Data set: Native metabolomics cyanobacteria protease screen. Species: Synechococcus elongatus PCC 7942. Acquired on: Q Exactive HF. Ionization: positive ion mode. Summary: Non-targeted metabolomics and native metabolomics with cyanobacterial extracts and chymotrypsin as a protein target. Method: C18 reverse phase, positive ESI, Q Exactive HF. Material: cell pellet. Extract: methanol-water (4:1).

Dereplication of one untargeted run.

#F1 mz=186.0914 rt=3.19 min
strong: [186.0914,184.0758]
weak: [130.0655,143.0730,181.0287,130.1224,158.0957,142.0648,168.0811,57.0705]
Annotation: Precursor ion composition C12H12NO+; no structure assigned.

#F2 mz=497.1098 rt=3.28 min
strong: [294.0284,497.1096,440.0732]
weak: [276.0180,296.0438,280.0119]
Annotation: No annotation.

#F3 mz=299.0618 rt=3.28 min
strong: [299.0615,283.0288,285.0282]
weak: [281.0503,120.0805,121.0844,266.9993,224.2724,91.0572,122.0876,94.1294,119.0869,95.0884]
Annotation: Not annotated.

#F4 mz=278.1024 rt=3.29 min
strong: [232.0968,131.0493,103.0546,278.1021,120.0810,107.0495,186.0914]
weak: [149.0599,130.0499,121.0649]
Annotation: Assigned ions: 232.0968 C13H14NO3+, 186.0914 C12H12NO+, 131.0493 C9H7O+, 120.0810 C8H10N+, 107.0495 C7H7O+, 103.0546 C8H7+. C14H16NO5+; most likely C14H15NO5 as [M+H]+. No structure assigned. Class: Carboxylic acids and derivatives. Estimated probability 0.86.
Chance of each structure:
17% O=C(O)C1CCC(=O)N1C(Cc1ccccc1)C(=O)O as [M+H]+ (in silico)
7% 2-[[(1R)-1-carboxy-2-phenylethyl]amino]pentanedioic acid, O=C(O)CCC(NC(Cc1ccccc1)C(=O)O)C(=O)O as [M+H-H2O]+
5% O=C(O)C1CC(=O)N(C(Cc2ccccc2)C(=O)O)C1 as [M+H]+
4% CC(=CC(=O)O)C(=O)NC(Cc1ccccc1)C(=O)O as [M+H]+
67% something else

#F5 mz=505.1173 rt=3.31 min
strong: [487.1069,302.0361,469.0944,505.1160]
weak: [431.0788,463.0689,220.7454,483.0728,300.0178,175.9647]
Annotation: Assigned ions: 487.1069 C18H16FN10O4S+, 469.0944 C18H14FN10O3S+. The ion is best explained as C18H18FN10O5S+.
